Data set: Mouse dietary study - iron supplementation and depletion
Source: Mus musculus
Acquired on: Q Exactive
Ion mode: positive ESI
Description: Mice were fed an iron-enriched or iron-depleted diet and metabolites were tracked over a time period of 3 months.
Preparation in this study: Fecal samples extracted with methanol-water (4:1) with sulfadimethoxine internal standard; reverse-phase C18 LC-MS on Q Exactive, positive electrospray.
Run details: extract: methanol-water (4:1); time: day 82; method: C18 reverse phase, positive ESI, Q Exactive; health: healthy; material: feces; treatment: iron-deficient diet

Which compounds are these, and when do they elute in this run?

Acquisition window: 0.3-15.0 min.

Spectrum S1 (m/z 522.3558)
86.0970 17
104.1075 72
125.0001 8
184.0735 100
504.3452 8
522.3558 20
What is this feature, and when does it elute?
Fragments are those of a lysophosphatidylcholine. Mass fits LPC 18:1, C26H52NO7P, as [M+H]+. Double-bond position and branching are not determined. Elutes at 9.5 min.
Peaks: 86.0970 = C5H12N+; 104.1075 = C5H14NO+; 125.0001 = C2H6O4P+; 184.0735 = C5H15NO4P+; 504.3452 = C26H51NO6P+ (loss of H2O); 522.3558 = precursor

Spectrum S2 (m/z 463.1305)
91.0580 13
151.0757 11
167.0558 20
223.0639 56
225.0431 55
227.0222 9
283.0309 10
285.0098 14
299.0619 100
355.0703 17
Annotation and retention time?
Ion formula C23H22F3N2O3S+; adduct and structure open. Elutes at 10.2 min.
Peaks: 91.0580 = C4H11S+; 151.0757 = C9H11O2+; 283.0309 = C15H9NO3S+•; 299.0619 = C16H13NO3S+•; 355.0703 = C19H10F3N2O2+ (loss of C4H12OS)

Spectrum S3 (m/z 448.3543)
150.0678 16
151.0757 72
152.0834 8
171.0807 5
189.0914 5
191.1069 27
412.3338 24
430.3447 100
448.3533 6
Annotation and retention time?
C26H46N3O3+ fits the precursor and fragments; [M+H]+ of C26H45N3O3. Structure not assigned. Elutes at 10.3 min.
Peaks: 150.0678 = C9H10O2+•; 151.0757 = C9H11O2+; 171.0807 = C12H11O+; 189.0914 = C12H13O2+; 191.1069 = C12H15O2+; 412.3338 = C26H42N3O+ (loss of 2 H2O); 430.3447 = C26H44N3O2+ (loss of H2O); 448.3533 = precursor

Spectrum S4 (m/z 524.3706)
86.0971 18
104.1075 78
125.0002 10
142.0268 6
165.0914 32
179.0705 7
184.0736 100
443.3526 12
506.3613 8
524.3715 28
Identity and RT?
Fragments are those of a lysophosphatidylcholine. Mass fits LPC 18:0, C26H54NO7P, as [M+H]+. Elutes at 10.0 min.
Peaks: 86.0971 = C5H12N+; 104.1075 = C5H14NO+; 125.0002 = C2H6O4P+; 142.0268 = C2H9NO4P+; 165.0914 = C10H13O2+; 179.0705 = C10H11O3+; 184.0736 = C5H15NO4P+; 506.3613 = C26H53NO6P+ (loss of H2O); 524.3715 = precursor

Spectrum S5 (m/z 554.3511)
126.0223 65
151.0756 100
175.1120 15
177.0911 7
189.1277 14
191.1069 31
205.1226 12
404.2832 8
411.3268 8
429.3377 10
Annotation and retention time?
C30H52NO6S+; most likely C30H51NO6S as [M+H]+. No structure assigned. Class: Prenol lipids. Elutes at 9.8 min.
Peaks: 126.0223 = C2H8NO3S+; 151.0756 = C9H11O2+; 175.1120 = C12H15O+; 177.0911 = C11H13O2+; 189.1277 = C13H17O+; 191.1069 = C12H15O2+; 205.1226 = C13H17O2+; 404.2832 = C21H42NO4S+ (loss of C9H10O2); 411.3268 = C28H43O2+ (loss of C2H9NO4S); 429.3377 = C28H45O3+ (loss of C2H7NO3S)
Ranked candidates for C30H51NO6S [M+H]+: 20% Cc1c(O)cc2c(c1C)OC(C)(CCCC(C)CCCC(C)CCCC(C)C(=O)NCCS(=O)(=O)O)CC2 (in silico); 80% none of these

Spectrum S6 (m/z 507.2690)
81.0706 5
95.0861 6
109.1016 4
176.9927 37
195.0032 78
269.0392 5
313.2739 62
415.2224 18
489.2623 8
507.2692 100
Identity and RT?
[M+Na]+ of LPG 16:0, C22H45O9P. Elutes at 9.6 min.
Peaks: 81.0706 = C6H9+; 95.0861 = C7H11+; 109.1016 = C8H13+; 176.9927 = C3H7NaO5P+; 195.0032 = C3H9NaO6P+; 313.2739 = C19H37O3+ (loss of C3H8NaO6P); 415.2224 = C19H37NaO6P+ (loss of C3H8O3); 489.2623 = C22H43NaO8P+ (loss of H2O); 507.2692 = precursor

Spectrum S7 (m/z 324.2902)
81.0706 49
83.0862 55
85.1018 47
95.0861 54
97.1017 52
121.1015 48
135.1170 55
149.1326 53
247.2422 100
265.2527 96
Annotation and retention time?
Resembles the [M+H]+ spectrum of FA 18:1 amide (m/z 282.2791); the precursor differs by +C2H2O. Formula C20H37NO2, [M+H]+. The link is tentative. Elutes at 9.9 min.
Peaks: 81.0706 = C6H9+; 83.0862 = C6H11+; 85.1018 = C6H13+; 95.0861 = C7H11+; 97.1017 = C7H13+; 121.1015 = C9H13+; 135.1170 = C10H15+ (loss of C10H23NO2); 149.1326 = C11H17+ (loss of C9H21NO2); 247.2422 = C18H31+ (loss of C2H7NO2); 265.2527 = C18H33O+ (loss of C2H5NO)

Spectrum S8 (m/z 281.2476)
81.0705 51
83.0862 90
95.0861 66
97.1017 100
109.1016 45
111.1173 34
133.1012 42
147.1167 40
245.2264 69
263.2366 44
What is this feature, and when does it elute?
Ion formula C18H33O2+; adduct and structure open. Elutes at 9.7 min.
Peaks: 81.0705 = C6H9+; 83.0862 = C6H11+ (loss of C12H22O2); 95.0861 = C7H11+ (loss of C11H22O2); 97.1017 = C7H13+ (loss of C11H20O2); 109.1016 = C8H13+ (loss of C10H20O2); 111.1173 = C8H15+ (loss of C10H18O2); 133.1012 = C10H13+ (loss of C8H20O2); 147.1167 = C11H15+ (loss of C7H18O2); 245.2264 = C18H29+ (loss of 2 H2O); 263.2366 = C18H31O+ (loss of H2O)

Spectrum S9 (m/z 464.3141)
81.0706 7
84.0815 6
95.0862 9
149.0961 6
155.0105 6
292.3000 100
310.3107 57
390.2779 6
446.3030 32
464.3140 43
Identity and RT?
C23H47NO6P+; most likely C23H46NO6P as [M+H]+. No structure assigned. Class: Glycerophospholipids. Elutes at 9.6 min.
Peaks: 81.0706 = C6H9+; 84.0815 = C5H10N+; 95.0862 = C7H11+; 149.0961 = C10H13O+; 155.0105 = C3H8O5P+; 292.3000 = C20H38N+ (loss of C3H9O6P); 310.3107 = C20H40NO+ (loss of C3H7O5P); 390.2779 = C20H41NO4P+ (loss of C3H6O2); 446.3030 = C23H45NO5P+ (loss of H2O); 464.3140 = precursor
Ranked candidates for C23H46NO6P [M+H]+: 13% CCCCCC=CCC=CCCCCCCCCNCCOP(=O)(O)OCC(O)CO (in silico); 87% none of these

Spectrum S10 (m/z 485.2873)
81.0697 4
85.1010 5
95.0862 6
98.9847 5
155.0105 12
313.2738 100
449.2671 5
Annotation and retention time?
Level 3: C22H45O9P | [M+H]+ | LPG 16:0 or isomer. (lysophosphatidylglycerol). Elutes at 9.6 min.
Peaks: 155.0105 = C3H8O5P+; 313.2738 = C19H37O3+ (loss of C3H9O6P); 449.2671 = C22H42O7P+ (loss of 2 H2O)

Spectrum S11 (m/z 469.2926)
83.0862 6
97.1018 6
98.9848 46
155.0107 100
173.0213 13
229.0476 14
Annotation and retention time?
[M+H]+ of LPG O-16:1, C22H45O8P. Elutes at 9.8 min.
Peaks: 83.0862 = C6H11+; 97.1018 = C7H13+; 98.9848 = H4O4P+; 155.0107 = C3H8O5P+; 173.0213 = C3H10O6P+; 229.0476 = C6H14O7P+

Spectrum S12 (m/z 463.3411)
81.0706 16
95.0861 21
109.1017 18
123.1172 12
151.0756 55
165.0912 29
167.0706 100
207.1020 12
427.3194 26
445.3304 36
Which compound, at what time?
Ion formula C28H47O5+; adduct and structure open. Elutes at 10.1 min.
Peaks: 81.0706 = C6H9+; 95.0861 = C7H11+; 109.1017 = C8H13+; 123.1172 = C9H15+; 151.0756 = C9H11O2+; 165.0912 = C10H13O2+; 167.0706 = C9H11O3+; 207.1020 = C12H15O3+

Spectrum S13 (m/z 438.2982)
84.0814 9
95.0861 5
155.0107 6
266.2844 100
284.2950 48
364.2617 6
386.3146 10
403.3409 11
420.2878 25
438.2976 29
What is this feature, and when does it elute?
Tentative: LPE O-16:1 (C21H44NO6P, [M+H]+). Belongs to ether lysophosphatidylethanolamine. Elutes at 9.5 min.
Peaks: 84.0814 = C5H10N+; 95.0861 = C7H11+; 155.0107 = C3H8O5P+; 266.2844 = C18H36N+ (loss of C3H9O6P); 284.2950 = C18H38NO+ (loss of C3H7O5P); 364.2617 = C18H39NO4P+ (loss of C3H6O2); 420.2878 = C21H43NO5P+ (loss of H2O); 438.2976 = precursor

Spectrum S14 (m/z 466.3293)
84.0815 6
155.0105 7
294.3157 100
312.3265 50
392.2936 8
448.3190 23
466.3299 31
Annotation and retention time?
C23H49NO6P+; most likely C23H48NO6P as [M+H]+. No structure assigned. Class: Glycerophospholipids. Elutes at 10.0 min.
Peaks: 84.0815 = C5H10N+; 155.0105 = C3H8O5P+; 294.3157 = C20H40N+ (loss of C3H9O6P); 312.3265 = C20H42NO+ (loss of C3H7O5P); 392.2936 = C20H43NO4P+ (loss of C3H6O2); 448.3190 = C23H47NO5P+ (loss of H2O); 466.3299 = precursor

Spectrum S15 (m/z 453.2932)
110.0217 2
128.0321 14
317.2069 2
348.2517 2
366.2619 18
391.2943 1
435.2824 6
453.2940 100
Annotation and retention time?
C22H42N2NaO6+; most likely C22H42N2O6 as [M+Na]+. No structure assigned. Class: Carboxylic acids and derivatives. Elutes at 9.4 min.
Peaks: 110.0217 = C3H5NNaO2+; 128.0321 = C3H7NNaO3+; 348.2517 = C19H35NNaO3+ (loss of C3H7NO3); 366.2619 = C19H37NNaO4+ (loss of C3H5NO2); 391.2943 = C21H40N2NaO3+ (loss of CH2O3); 435.2824 = C22H40N2NaO5+ (loss of H2O); 453.2940 = precursor
Ranked candidates for C22H42N2O6 [M+Na]+: 44% N-3-hydroxy-13-methyl-hexadecanoyl glycyl-serine, CC(C)CCCCCCCCCCCC(O)CC(=O)NCC(=O)NC(CO)C(=O)O; 5% CCCCCCCCCCCCCCC(O)CC(=O)NCC(=O)NC(CO)C(=O)O (in silico); 51% none of these

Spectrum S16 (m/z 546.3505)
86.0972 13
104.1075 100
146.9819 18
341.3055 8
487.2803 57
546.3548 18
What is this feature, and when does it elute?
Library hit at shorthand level: LPC 18:0 | C26H54NO7P | [M+Na]+. Elutes at 9.9 min.
Peaks: 86.0972 = C5H12N+; 104.1075 = C5H14NO+; 146.9819 = C2H5NaO4P+; 341.3055 = C21H41O3+; 487.2803 = C23H45NaO7P+ (loss of C3H9N); 546.3548 = precursor

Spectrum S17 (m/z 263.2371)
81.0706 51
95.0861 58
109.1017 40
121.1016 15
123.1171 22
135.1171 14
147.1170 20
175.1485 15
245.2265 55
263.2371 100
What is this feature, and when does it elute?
Ion formula C18H31O+; adduct and structure open. Class: Fatty Acyls. Elutes at 9.7 min.
Peaks: 81.0706 = C6H9+ (loss of C12H22O); 95.0861 = C7H11+ (loss of C11H20O); 109.1017 = C8H13+ (loss of C10H18O); 121.1016 = C9H13+ (loss of C9H18O); 123.1171 = C9H15+ (loss of C9H16O); 135.1171 = C10H15+ (loss of C8H16O); 147.1170 = C11H15+ (loss of C7H16O); 175.1485 = C13H19+ (loss of C5H12O); 245.2265 = C18H29+ (loss of H2O); 263.2371 = precursor

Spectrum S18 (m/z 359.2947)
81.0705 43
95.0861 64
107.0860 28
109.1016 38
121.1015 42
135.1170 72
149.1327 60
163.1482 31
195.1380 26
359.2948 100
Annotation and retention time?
Level 2: Lithocholic acid | C24H40O3 | [M+H-H2O]+ | C1C(O)CCC2(C)C1CCC1C2CCC2(C)C(C(C)CCC(=O)O)CCC12. Elutes at 9.7 min.
Peaks: 81.0705 = C6H9+; 95.0861 = C7H11+; 107.0860 = C8H11+; 109.1016 = C8H13+; 121.1015 = C9H13+; 135.1170 = C10H15+; 149.1327 = C11H17+; 163.1482 = C12H19+ (loss of C12H20O2); 195.1380 = C12H19O2+ (loss of C12H20); 359.2948 = precursor

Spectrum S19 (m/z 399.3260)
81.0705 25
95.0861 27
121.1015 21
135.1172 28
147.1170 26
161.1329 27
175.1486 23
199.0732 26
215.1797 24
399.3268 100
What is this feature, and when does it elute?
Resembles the [M+H-2H2O]+ spectrum of ChenoDeoxyCholic acid (CC(CCC(=O)O)C1CCC2C3C(O)CC4CC(O)CCC4(C)C3CCC12C, m/z 357.2788); the precursor differs by +C3H6. That gives C27H43O2+. Treat the relationship as a lead only. Elutes at 9.8 min.
Peaks: 81.0705 = C6H9+; 95.0861 = C7H11+; 121.1015 = C9H13+; 135.1172 = C10H15+; 147.1170 = C11H15+; 161.1329 = C12H17+; 175.1486 = C13H19+; 215.1797 = C16H23+ (loss of C11H20O2); 399.3268 = precursor

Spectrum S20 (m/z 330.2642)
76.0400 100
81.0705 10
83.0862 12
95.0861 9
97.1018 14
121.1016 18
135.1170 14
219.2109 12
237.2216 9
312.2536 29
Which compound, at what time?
Putatively 3-hydroxyhexadecanoyl glycine (C18H35NO4, [M+H]+): CCCCCCCCCCCCCC(O)CC(=O)NCC(=O)O The spectrum does not place double bonds or branches. Elutes at 9.6 min.
Peaks: 76.0400 = C2H6NO2+; 81.0705 = C6H9+; 83.0862 = C6H11+; 95.0861 = C7H11+; 97.1018 = C7H13+; 121.1016 = C9H13+; 135.1170 = C10H15+ (loss of C8H21NO4); 219.2109 = C16H27+ (loss of C2H9NO4); 237.2216 = C16H29O+ (loss of C2H7NO3); 312.2536 = C18H34NO3+ (loss of H2O)

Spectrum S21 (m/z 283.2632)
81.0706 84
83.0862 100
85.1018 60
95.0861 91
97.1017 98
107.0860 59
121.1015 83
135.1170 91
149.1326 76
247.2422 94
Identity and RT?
Ion formula C18H35O2+; adduct and structure open. Elutes at 9.9 min.
Peaks: 81.0706 = C6H9+; 83.0862 = C6H11+; 85.1018 = C6H13+ (loss of C12H22O2); 95.0861 = C7H11+ (loss of C11H24O2); 97.1017 = C7H13+ (loss of C11H22O2); 107.0860 = C8H11+ (loss of C10H24O2); 121.1015 = C9H13+ (loss of C9H22O2); 135.1170 = C10H15+ (loss of C8H20O2); 149.1326 = C11H17+ (loss of C7H18O2); 247.2422 = C18H31+ (loss of 2 H2O)

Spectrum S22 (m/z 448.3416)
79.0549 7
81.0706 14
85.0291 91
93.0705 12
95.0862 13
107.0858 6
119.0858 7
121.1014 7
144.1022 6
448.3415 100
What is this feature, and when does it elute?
Tentative: CAR 20:4 (C27H45NO4, [M+H]+). Elutes at 9.5 min.
Peaks: 79.0549 = C6H7+; 81.0706 = C6H9+; 85.0291 = C4H5O2+; 93.0705 = C7H9+; 95.0862 = C7H11+; 107.0858 = C8H11+; 119.0858 = C9H11+; 121.1014 = C9H13+; 144.1022 = C7H14NO2+; 448.3415 = precursor

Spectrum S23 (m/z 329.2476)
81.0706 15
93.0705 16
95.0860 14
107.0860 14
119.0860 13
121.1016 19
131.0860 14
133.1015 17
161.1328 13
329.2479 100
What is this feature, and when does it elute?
Ion formula C22H33O2+; adduct and structure open. Class: Fatty Acyls. Elutes at 10.3 min.
Peaks: 81.0706 = C6H9+; 93.0705 = C7H9+; 95.0860 = C7H11+; 107.0860 = C8H11+; 119.0860 = C9H11+; 121.1016 = C9H13+; 131.0860 = C10H11+ (loss of C12H22O2); 133.1015 = C10H13+ (loss of C12H20O2); 161.1328 = C12H17+ (loss of C10H16O2); 329.2479 = precursor

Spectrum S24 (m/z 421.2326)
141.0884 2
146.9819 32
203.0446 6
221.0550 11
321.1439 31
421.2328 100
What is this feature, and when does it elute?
C18H39NaO7P+; most likely C18H39O7P as [M+Na]+. No structure assigned. Class: Organic phosphoric acids and derivatives. Elutes at 9.7 min.
Peaks: 141.0884 = C6H14NaO2+; 146.9819 = C2H5NaO4P+; 203.0446 = C6H13NaO4P+; 221.0550 = C6H15NaO5P+; 321.1439 = C12H27NaO6P+ (loss of C6H12O); 421.2328 = precursor
Ranked candidates for C18H39O7P [M+Na]+: 17% Tri(butoxyethyl)phosphate, CCCCOCCOP(=O)(OCCOCCCC)OCCOCCCC; 83% none of these

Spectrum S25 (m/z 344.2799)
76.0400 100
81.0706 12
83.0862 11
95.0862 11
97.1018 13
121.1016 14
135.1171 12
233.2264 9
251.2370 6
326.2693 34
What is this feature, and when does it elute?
Ion formula C19H38NO4+; adduct and structure open. Class: Carboxylic acids and derivatives. Elutes at 9.8 min.
Peaks: 76.0400 = C2H6NO2+; 81.0706 = C6H9+; 83.0862 = C6H11+; 95.0862 = C7H11+; 97.1018 = C7H13+; 121.1016 = C9H13+; 135.1171 = C10H15+; 233.2264 = C17H29+ (loss of C2H9NO4); 251.2370 = C17H31O+ (loss of C2H7NO3); 326.2693 = C19H36NO3+ (loss of H2O)

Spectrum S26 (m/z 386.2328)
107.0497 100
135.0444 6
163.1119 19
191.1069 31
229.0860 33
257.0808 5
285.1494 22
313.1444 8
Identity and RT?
Ion formula C23H32NO4+; adduct and structure open. Class: Benzene and substituted derivatives. Elutes at 10.1 min.
Peaks: 107.0497 = C7H7O+; 135.0444 = C8H7O2+; 163.1119 = C11H15O+; 191.1069 = C12H15O2+ (loss of C11H17NO2); 229.0860 = C14H13O3+ (loss of C9H19NO); 257.0808 = C15H13O4+ (loss of C8H19N); 285.1494 = C18H21O3+ (loss of C5H11NO); 313.1444 = C19H21O4+ (loss of C4H11N)

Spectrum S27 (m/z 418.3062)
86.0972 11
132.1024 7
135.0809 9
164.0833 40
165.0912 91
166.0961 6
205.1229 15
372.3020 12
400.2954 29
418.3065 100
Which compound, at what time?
C24H40N3O3+ fits the precursor and fragments; [M+H]+ of C24H39N3O3. Structure not assigned. Elutes at 10.4 min.
Peaks: 86.0972 = C5H12N+; 132.1024 = C6H14NO2+; 135.0809 = C9H11O+; 165.0912 = C10H13O2+; 205.1229 = C13H17O2+; 372.3020 = C23H38N3O+ (loss of CH2O2); 400.2954 = C24H38N3O2+ (loss of H2O); 418.3065 = precursor

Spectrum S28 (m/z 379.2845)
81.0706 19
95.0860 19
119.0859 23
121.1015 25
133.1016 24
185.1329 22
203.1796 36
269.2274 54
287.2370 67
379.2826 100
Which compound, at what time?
Level 3: related to MG 18:3, with +C2H2 (+26.0157 Da). Formula C23H38O4, [M+H]+. The formula is firmer than the structure. Elutes at 10.2 min.
Peaks: 81.0706 = C6H9+; 95.0860 = C7H11+; 119.0859 = C9H11+; 121.1015 = C9H13+; 133.1016 = C10H13+; 185.1329 = C14H17+ (loss of C9H22O4); 203.1796 = C15H23+ (loss of C8H16O4); 269.2274 = C20H29+ (loss of C3H10O4); 287.2370 = C20H31O+ (loss of C3H8O3); 379.2826 = precursor

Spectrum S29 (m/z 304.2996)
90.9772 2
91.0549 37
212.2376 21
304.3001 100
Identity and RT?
Benzododecinium, CCCCCCCCCCCC[N+](C)(C)Cc1ccccc1 or a close isomer (C21H38N, [M]+). Class: Benzene and substituted derivatives. Elutes at 9.5 min.
Peaks: 91.0549 = C7H7+; 212.2376 = C14H30N+ (loss of C7H8); 304.3001 = precursor
Ranked candidates for C21H38N [M]+: 97% Benzododecinium, CCCCCCCCCCCC[N+](C)(C)Cc1ccccc1; 3% none of these

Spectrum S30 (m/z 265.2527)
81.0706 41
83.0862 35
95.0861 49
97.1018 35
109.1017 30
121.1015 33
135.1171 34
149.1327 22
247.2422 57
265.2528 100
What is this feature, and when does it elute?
Ion formula C18H33O+; adduct and structure open. Class: Fatty Acyls. Elutes at 10.0 min.
Peaks: 81.0706 = C6H9+ (loss of C12H24O); 83.0862 = C6H11+ (loss of C12H22O); 95.0861 = C7H11+ (loss of C11H22O); 97.1018 = C7H13+ (loss of C11H20O); 109.1017 = C8H13+ (loss of C10H20O); 121.1015 = C9H13+ (loss of C9H20O); 135.1171 = C10H15+ (loss of C8H18O); 149.1327 = C11H17+ (loss of C7H16O); 247.2422 = C18H31+ (loss of H2O); 265.2528 = precursor

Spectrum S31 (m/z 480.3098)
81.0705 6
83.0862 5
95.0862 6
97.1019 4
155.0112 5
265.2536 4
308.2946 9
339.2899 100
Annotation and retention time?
LPE 18:1, C23H46NO7P, [M+H]+; lysophosphatidylethanolamine by its class-specific fragments. Elutes at 9.5 min.
Peaks: 81.0705 = C6H9+; 83.0862 = C6H11+; 95.0862 = C7H11+; 97.1019 = C7H13+; 155.0112 = C3H8O5P+; 265.2536 = C18H33O+; 308.2946 = C20H38NO+ (loss of C3H9O6P); 339.2899 = C21H39O3+ (loss of C2H8NO4P)

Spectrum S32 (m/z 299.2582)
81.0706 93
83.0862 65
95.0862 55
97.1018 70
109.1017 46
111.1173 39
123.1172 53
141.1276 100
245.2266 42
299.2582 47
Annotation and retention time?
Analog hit: FA 18:2 | [M+H]+ | delta +18.0106 | +H2O. Ion formula C18H35O3+. Reads as water added: a hydrated form, or a less dehydrated ion of the same compound. The scaffold is a hypothesis. Elutes at 10.1 min.
Peaks: 81.0706 = C6H9+; 83.0862 = C6H11+; 95.0862 = C7H11+; 97.1018 = C7H13+; 109.1017 = C8H13+ (loss of C10H22O3); 111.1173 = C8H15+ (loss of C10H20O3); 123.1172 = C9H15+ (loss of C9H20O3); 141.1276 = C9H17O+ (loss of C9H18O2); 245.2266 = C18H29+ (loss of 3 H2O); 299.2582 = precursor

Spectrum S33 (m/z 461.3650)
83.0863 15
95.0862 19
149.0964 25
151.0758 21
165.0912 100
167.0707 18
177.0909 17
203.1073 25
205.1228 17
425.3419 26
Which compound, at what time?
Ion formula C29H49O4+; adduct and structure open. Elutes at 9.9 min.
Peaks: 83.0863 = C6H11+; 95.0862 = C7H11+; 149.0964 = C10H13O+; 151.0758 = C9H11O2+; 165.0912 = C10H13O2+; 167.0707 = C9H11O3+; 177.0909 = C11H13O2+; 203.1073 = C13H15O2+; 205.1228 = C13H17O2+; 425.3419 = C29H45O2+ (loss of 2 H2O)

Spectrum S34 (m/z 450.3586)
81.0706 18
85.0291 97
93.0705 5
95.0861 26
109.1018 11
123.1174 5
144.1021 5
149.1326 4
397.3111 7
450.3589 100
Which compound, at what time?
Ion formula C27H48NO4+; adduct and structure open. Class: Fatty Acyls. Elutes at 9.7 min.
Peaks: 81.0706 = C6H9+; 85.0291 = C4H5O2+; 93.0705 = C7H9+; 95.0861 = C7H11+; 109.1018 = C8H13+; 123.1174 = C9H15+; 144.1021 = C7H14NO2+; 149.1326 = C11H17+; 397.3111 = C27H41O2+ (loss of 2 H2O + NH3); 450.3589 = precursor

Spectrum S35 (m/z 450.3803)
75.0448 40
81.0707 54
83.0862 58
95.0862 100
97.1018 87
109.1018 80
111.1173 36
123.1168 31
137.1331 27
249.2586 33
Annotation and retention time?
C24H52NO6+; most likely C24H48O6 as [M+NH4]+. No structure assigned. Elutes at 10.0 min.
Peaks: 75.0448 = C3H7O2+; 81.0707 = C6H9+; 83.0862 = C6H11+; 95.0862 = C7H11+; 97.1018 = C7H13+; 109.1018 = C8H13+; 111.1173 = C8H15+; 123.1168 = C9H15+; 137.1331 = C10H17+

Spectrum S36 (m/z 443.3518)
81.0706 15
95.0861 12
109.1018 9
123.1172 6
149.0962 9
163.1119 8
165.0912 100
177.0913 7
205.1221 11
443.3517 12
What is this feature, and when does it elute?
Ion formula C29H47O3+; adduct and structure open. Class: Prenol lipids. Elutes at 10.0 min.
Peaks: 81.0706 = C6H9+; 95.0861 = C7H11+; 109.1018 = C8H13+; 123.1172 = C9H15+; 149.0962 = C10H13O+; 163.1119 = C11H15O+; 165.0912 = C10H13O2+; 177.0913 = C11H13O2+; 205.1221 = C13H17O2+; 443.3517 = precursor
